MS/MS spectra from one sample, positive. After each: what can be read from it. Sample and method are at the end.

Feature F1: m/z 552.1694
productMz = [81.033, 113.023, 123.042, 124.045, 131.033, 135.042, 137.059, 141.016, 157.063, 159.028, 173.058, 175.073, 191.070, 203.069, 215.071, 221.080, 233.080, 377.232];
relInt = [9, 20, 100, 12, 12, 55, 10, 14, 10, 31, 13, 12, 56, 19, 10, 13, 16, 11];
Composition C25H30NO13+; not identified further. (p = 0.99). RT 252 s.
Peak assignments: m/z 233.080 C16H11NO+• | m/z 221.080 C12H13O4+ | m/z 215.071 C16H9N+• | m/z 203.069 C12H11O3+ | m/z 191.070 C14H9N+• | m/z 175.073 C11H11O2+ | m/z 173.058 C11H9O2+ | m/z 157.063 C11H9O+ | m/z 141.016 C6H5O4+ | m/z 137.059 C8H9O2+ | m/z 135.042 C8H7O2+ | m/z 131.033 C5H7O4+ | m/z 123.042 C7H7O2+ | m/z 113.023 C5H5O3+ | m/z 81.033 C5H5O+

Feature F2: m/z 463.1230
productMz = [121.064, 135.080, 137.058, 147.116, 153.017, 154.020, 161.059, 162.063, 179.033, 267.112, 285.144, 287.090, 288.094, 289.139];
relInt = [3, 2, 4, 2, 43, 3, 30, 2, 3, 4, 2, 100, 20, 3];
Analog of apigenin-7-O-glucuronide (O=C(O)C1OC(Oc2cc(O)c3c(=O)cc(-c4ccc(O)cc4)oc3c2)C(O)C(O)C1O); mass difference +16.0313, +CH4. (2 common, 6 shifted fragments) That gives C22H22O11 ([M+H]+). The formula is firmer than the structure. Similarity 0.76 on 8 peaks. RT 251 s.
Peak assignments: m/z 287.090 C16H15O5+ loss of C6H8O6 | m/z 161.059 C10H9O2+ | m/z 153.017 C7H5O4+ | m/z 137.058 C8H9O2+ | m/z 135.080 C9H11O+

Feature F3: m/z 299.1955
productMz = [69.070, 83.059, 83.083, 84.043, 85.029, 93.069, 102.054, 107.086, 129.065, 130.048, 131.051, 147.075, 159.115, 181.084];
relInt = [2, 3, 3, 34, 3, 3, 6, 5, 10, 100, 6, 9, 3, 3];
Likely formula C15H26N2O4 ([M+H]+, ion C15H27N2O4+). Class: Carboxylic acids and derivatives. (p = 0.94). RT 275 s.
Peak assignments: m/z 147.075 C5H11N2O3+ loss of C10H16O | m/z 130.048 C5H8NO3+ loss of C10H19NO | m/z 129.065 C5H9N2O2+ loss of C10H18O2 | m/z 102.054 C4H8NO2+ loss of C11H19NO2 | m/z 84.043 C4H6NO+

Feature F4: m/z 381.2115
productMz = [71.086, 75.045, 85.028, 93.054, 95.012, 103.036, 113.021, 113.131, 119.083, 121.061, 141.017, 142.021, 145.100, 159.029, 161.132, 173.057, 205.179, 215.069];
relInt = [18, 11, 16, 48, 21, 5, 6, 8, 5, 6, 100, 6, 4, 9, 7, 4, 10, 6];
Likely formula C17H32O9 ([M+H]+, ion C17H33O9+). (p = 0.98). RT 262 s.
Peak assignments: m/z 145.100 C11H13+ | m/z 141.017 C6H5O4+ | m/z 113.131 C8H17+ | m/z 95.012 C5H3O2+ | m/z 93.054 C3H9O3+ | m/z 85.028 C4H5O2+ | m/z 71.086 C5H11+

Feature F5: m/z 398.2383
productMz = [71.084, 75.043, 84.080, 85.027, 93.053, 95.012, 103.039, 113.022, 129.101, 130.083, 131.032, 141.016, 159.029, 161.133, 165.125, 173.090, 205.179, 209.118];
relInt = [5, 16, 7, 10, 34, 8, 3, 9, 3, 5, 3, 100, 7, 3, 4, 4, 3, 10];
Likely formula C17H32O9 ([M+NH4]+, ion C17H36NO9+). (p = 0.98). RT 262 s.
Peak assignments: m/z 209.118 C15H15N+• | m/z 141.016 C6H5O4+ | m/z 113.022 C5H5O3+ | m/z 95.012 C5H3O2+ | m/z 93.053 C3H9O3+ | m/z 85.027 C4H5O2+ | m/z 75.043 C3H7O2+ | m/z 71.084 C5H11+

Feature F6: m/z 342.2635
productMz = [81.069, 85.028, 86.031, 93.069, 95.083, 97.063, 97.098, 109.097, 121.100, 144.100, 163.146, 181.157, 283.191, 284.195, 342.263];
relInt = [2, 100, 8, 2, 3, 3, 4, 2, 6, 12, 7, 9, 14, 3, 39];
Composition C19H36NO4+; not identified further. Class: Fatty Acyls. (p = 1.00). RT 313 s.
Peak assignments: m/z 342.263 C19H36NO4+ (precursor) | m/z 181.157 C12H21O+ loss of C7H15NO3 | m/z 163.146 C12H19+ loss of C7H17NO4 | m/z 144.100 C7H14NO2+ loss of C12H22O2 | m/z 121.100 C9H13+ | m/z 85.028 C4H5O2+

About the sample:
Sample origin: Homo sapiens
MS platform: maXis
Study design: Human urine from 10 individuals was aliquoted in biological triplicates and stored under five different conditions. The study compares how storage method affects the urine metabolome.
Run details: treatment: flash freeze; material: urine
Dataset: Urine Storage Study 5.16.22
Keywords: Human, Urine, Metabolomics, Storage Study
